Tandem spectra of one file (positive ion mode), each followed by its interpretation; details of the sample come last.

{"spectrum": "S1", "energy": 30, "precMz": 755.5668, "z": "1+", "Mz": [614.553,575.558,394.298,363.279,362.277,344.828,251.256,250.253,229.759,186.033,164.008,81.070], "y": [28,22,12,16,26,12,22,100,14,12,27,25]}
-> Unassigned. RT = 914 s

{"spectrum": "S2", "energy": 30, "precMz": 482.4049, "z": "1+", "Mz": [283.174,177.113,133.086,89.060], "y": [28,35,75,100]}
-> C25H56NO7+; most likely C25H52O7 as [M+NH4]+. No structure assigned. Class: Organooxygen compounds. RT = 914 s.
Structure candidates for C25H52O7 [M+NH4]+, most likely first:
  CCCCCCCCCCCCCOCCOCCOCCOCCOCCOCCO 28%
  CCCCCCCCCCCC(C)OCCOCCOCCOCCOCCOCCO (in silico) 6%
  none of these 66%
Assigned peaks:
  283.174: C12H27O7+

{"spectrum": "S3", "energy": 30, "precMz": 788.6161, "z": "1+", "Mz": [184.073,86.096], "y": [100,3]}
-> C44H87NO8P+; most likely C44H86NO8P as [M+H]+. No structure assigned. Class: Glycerophospholipids. RT = 915 s.
Assigned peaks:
  184.073: C5H15NO4P+

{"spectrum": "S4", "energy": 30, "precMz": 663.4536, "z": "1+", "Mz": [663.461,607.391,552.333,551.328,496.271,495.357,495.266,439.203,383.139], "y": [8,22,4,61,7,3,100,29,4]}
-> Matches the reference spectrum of Tris(2,4-di-tert-butylphenyl)phosphate. Formula C42H63O4P, ion [M+H]+, structure CC(C)(C)c1ccc(OP(=O)(Oc2ccc(C(C)(C)C)cc2C(C)(C)C)Oc2ccc(C(C)(C)C)cc2C(C)(C)C)c(C(C)(C)C)c1. Belongs to Organic phosphoric acids and derivatives. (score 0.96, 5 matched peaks). RT = 915 s.
Assigned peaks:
  383.139: C22H24O4P+
  439.203: C26H32O4P+
  495.266: C30H40O4P+
  551.328: C34H48O4P+
  607.391: C38H56O4P+ (C4H8 lost)

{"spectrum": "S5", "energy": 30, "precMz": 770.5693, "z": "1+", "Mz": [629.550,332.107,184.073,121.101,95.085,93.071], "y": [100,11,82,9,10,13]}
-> Ion formula C43H81NO8P+; adduct and structure open. Class: Glycerophospholipids. RT = 915 s.
Assigned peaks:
  93.071: C7H9+
  95.085: C7H11+
  121.101: C9H13+
  184.073: C5H15NO4P+
  629.550: C41H73O4+

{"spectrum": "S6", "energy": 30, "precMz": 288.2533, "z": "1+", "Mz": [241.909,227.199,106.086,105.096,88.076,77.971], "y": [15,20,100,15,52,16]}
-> Lauryl diethanolamide, CCCCCCCCCCCC(=O)N(CCO)CCO or a close isomer (C16H33NO3, [M+H]+). Class: Fatty Acyls. RT = 916 s.
Structure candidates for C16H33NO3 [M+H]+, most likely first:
  Lauryl diethanolamide, CCCCCCCCCCCC(=O)N(CCO)CCO 16%
  none of these 84%
Assigned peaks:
  88.076: C4H10NO+
  106.086: C4H12NO2+
  227.199: C14H27O2+ (C2H7NO lost)

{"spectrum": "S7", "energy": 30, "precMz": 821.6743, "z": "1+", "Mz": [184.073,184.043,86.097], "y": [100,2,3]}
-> Ion formula C45H94N2O8P+; adduct and structure open. Class: Glycerophospholipids. RT = 916 s.
Assigned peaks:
  184.073: C5H15NO4P+

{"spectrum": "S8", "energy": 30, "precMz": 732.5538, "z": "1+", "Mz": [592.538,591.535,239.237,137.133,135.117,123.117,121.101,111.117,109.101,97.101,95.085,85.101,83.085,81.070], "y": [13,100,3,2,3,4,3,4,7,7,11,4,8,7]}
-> PE 35:1, C40H78NO8P, [M+H]+; phosphatidylethanolamine by its class-specific fragments. RT = 916 s.
Assigned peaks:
  81.070: C6H9+
  83.085: C6H11+
  95.085: C7H11+
  97.101: C7H13+
  109.101: C8H13+
  123.117: C9H15+
  591.535: C38H71O4+

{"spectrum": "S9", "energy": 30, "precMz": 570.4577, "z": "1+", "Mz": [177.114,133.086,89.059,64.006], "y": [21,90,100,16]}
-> Ion formula C29H64NO9+; adduct and structure open. Class: Organooxygen compounds. RT = 916 s.
Assigned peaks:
  89.059: C4H9O2+
  133.086: C6H13O3+
  177.114: C11H15NO+•

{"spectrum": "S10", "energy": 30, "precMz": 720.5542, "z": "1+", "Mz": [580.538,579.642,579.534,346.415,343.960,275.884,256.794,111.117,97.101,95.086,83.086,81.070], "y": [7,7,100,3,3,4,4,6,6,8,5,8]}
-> PE 34:0, C39H78NO8P, [M+H]+; phosphatidylethanolamine by its class-specific fragments. RT = 917 s.
Assigned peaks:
  81.070: C6H9+
  83.086: C6H11+
  95.086: C7H11+
  97.101: C7H13+
  111.117: C8H15+
  579.534: C37H71O4+

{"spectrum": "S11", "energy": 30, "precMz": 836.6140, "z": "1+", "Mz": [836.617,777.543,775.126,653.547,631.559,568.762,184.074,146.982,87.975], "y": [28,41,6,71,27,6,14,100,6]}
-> Lipid PC 38:2 (C46H88NO8P, [M+Na]+); chains and positions are not fixed. This ion alone may not settle the call. RT = 917 s.
Assigned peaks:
  146.982: C2H5NaO4P+
  836.617: C46H88NNaO8P+ (precursor)

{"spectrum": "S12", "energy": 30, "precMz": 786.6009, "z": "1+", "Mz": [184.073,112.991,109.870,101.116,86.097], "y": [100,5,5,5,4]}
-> Lipid: PC 36:2 (C44H84NO8P, [M+H]+). Sum composition; the individual chains are not resolved. RT = 917 s.
Assigned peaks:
  86.097: C5H12N+
  184.073: C5H15NO4P+

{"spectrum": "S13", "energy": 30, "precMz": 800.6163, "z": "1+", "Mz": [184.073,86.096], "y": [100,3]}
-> Ion formula C45H87NO8P+; adduct and structure open. Class: Glycerophospholipids. RT = 918 s.
Assigned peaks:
  184.073: C5H15NO4P+

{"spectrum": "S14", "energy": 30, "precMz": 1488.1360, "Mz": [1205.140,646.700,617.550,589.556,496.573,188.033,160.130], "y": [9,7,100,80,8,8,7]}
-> Unknown. RT = 919 s

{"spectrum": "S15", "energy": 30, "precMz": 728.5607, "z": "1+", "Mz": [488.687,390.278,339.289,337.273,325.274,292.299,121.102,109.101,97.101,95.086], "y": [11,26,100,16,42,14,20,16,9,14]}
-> C41H79NO7P+; most likely C41H78NO7P as [M+H]+. No structure assigned. Class: Glycerophospholipids. RT = 919 s.
Assigned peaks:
  95.086: C7H11+
  97.101: C7H13+
  109.101: C8H13+
  121.102: C9H13+
  292.299: C20H38N+
  325.274: C20H37O3+
  337.273: C21H37O3+
  339.289: C21H39O3+
  390.278: C27H36NO+

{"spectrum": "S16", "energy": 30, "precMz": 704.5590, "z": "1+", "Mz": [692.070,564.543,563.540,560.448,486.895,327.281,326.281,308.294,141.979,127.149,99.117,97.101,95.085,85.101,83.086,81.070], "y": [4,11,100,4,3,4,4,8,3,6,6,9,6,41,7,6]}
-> Ion formula C39H79NO7P+; adduct and structure open. Class: Glycerophospholipids. RT = 920 s.
Assigned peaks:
  81.070: C6H9+
  83.086: C6H11+
  85.101: C6H13+
  95.085: C7H11+
  97.101: C7H13+
  99.117: C7H15+
  127.149: C9H19+
  308.294: C20H38NO+
  563.540: C37H71O3+

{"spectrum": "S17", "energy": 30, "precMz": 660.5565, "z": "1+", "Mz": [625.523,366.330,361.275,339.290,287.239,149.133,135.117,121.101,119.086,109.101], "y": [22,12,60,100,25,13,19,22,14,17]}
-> Ion formula C41H74NO5+; adduct and structure open. Class: Glycerolipids. RT = 920 s.
Assigned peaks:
  109.101: C8H13+
  119.086: C9H11+
  121.101: C9H13+
  135.117: C10H15+
  149.133: C11H17+
  339.290: C24H37N+•
  361.275: C26H35N+•

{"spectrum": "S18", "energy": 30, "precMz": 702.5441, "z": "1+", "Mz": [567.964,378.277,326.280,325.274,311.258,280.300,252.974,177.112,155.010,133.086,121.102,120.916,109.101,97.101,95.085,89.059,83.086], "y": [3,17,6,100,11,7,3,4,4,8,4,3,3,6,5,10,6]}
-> Ion formula C39H77NO7P+; adduct and structure open. Class: Glycerophospholipids. RT = 920 s.
Assigned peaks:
  83.086: C6H11+
  95.085: C7H11+
  97.101: C7H13+
  121.102: C9H13+
  155.010: C3H8O5P+
  280.300: C19H38N+
  311.258: C19H35O3+
  325.274: C20H37O3+
  378.277: C19H41NO4P+

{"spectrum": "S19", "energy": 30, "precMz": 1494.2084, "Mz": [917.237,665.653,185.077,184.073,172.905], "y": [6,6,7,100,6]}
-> Not annotated. RT = 920 s

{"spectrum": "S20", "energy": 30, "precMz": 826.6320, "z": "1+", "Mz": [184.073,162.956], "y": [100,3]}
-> C47H89NO8P+; most likely C47H88NO8P as [M+H]+. No structure assigned. Class: Glycerophospholipids. RT = 921 s.
Assigned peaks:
  184.073: C5H15NO4P+

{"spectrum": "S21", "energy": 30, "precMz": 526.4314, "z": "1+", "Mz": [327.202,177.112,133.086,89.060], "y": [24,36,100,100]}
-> C27H60NO8+; most likely C27H56O8 as [M+NH4]+. No structure assigned. Class: Organooxygen compounds. RT = 921 s.
Structure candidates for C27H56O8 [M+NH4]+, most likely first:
  CCCCCCCCCCCCCOCCOCCOCCOCCOCCOCCOCCO 19%
  CCCCCCCCCCCC(C)OCCOCCOCCOCCOCCOCCOCCO (in silico) 10%
  none of these 71%
Assigned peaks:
  327.202: C14H31O8+

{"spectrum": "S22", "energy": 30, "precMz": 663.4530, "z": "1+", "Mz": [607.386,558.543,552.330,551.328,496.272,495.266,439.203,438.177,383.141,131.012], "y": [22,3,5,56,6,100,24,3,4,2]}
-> [M+H]+ of Tris(2,4-di-tert-butylphenyl)phosphate (C42H63O4P); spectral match. CC(C)(C)c1ccc(OP(=O)(Oc2ccc(C(C)(C)C)cc2C(C)(C)C)Oc2ccc(C(C)(C)C)cc2C(C)(C)C)c(C(C)(C)C)c1. Compound class: Organic acids and derivatives / Organic phosphoric acids and derivatives. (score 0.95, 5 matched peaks). RT = 922 s.
Assigned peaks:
  439.203: C26H32O4P+
  495.266: C30H40O4P+
  551.328: C34H48O4P+

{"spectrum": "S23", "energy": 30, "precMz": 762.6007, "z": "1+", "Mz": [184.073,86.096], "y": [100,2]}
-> C42H85NO8P+; most likely C42H84NO8P as [M+H]+. No structure assigned. Class: Glycerophospholipids. RT = 923 s.
Assigned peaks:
  184.073: C5H15NO4P+

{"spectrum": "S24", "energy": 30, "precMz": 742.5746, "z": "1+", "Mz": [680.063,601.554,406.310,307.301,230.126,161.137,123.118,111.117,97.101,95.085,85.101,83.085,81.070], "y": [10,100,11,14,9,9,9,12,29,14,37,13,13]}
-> C42H81NO7P+; most likely C42H80NO7P as [M+H]+. No structure assigned. Class: Glycerophospholipids. RT = 923 s.
Assigned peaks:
  81.070: C6H9+
  83.085: C6H11+
  85.101: C6H13+
  95.085: C7H11+
  97.101: C7H13+
  111.117: C8H15+
  406.310: C28H40NO+
  601.554: C40H73O3+

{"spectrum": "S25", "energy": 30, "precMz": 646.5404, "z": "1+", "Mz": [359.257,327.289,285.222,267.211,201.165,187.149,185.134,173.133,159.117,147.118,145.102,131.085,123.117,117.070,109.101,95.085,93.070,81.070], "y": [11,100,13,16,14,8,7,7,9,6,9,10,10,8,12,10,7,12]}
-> C40H72NO5+; most likely C40H68O5 as [M+NH4]+. No structure assigned. Class: Glycerolipids. RT = 923 s.
Assigned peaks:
  81.070: C6H9+
  93.070: C7H9+
  95.085: C7H11+
  109.101: C8H13+
  117.070: C9H9+
  123.117: C9H15+
  131.085: C10H11+
  145.102: C11H13+
  159.117: C12H15+
  327.289: C20H39O3+
  359.257: C23H35O3+

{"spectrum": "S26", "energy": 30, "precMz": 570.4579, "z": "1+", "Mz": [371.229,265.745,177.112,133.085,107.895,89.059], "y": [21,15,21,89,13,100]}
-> C29H64NO9+; most likely C29H60O9 as [M+NH4]+. No structure assigned. Class: Organooxygen compounds. RT = 923 s.
Structure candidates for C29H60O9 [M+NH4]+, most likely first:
  CCCCCCCCCCCC(C)OCCOCCOCCOCCOCCOCCOCCOCCO 26%
  CCCCCCCCCCCCCOCCOCCOCCOCCOCCOCCOCCOCCO 14%
  CCCCCCCCCCC(CC)OCCOCCOCCOCCOCCOCCOCCOCCO (in silico) 4%
  CCCCCCC(CCCCCC)OCCOCCOCCOCCOCCOCCOCCOCCO (in silico) 3%
  none of these 53%
Assigned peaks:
  89.059: C4H9O2+
  133.085: C6H13O3+
  177.112: C8H17O4+

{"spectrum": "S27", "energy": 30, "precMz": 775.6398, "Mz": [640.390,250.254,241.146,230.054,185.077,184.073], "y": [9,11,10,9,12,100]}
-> Unknown. RT = 924 s

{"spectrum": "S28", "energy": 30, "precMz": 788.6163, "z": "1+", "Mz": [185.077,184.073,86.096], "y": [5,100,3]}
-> Fragments are those of a phosphatidylcholine. Mass fits PC 36:1, C44H86NO8P, as [M+H]+. RT = 924 s.
Assigned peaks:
  184.073: C5H15NO4P+

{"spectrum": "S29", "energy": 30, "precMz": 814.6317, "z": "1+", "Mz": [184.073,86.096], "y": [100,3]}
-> C46H89NO8P+; most likely C46H88NO8P as [M+H]+. No structure assigned. Class: Glycerophospholipids. RT = 924 s.
Assigned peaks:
  184.073: C5H15NO4P+

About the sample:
Source: Caenorhabditis elegans
MS platform: Thermo Orbitrap ID-X Tribrid
Material: whole worms (day 1 adults)
Method: positive mode lipidomics, C18
Medium: NGM plates with OP50, 51 mM NaCl
Genotype: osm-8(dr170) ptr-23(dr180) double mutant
Time: day 1 adult
Sample: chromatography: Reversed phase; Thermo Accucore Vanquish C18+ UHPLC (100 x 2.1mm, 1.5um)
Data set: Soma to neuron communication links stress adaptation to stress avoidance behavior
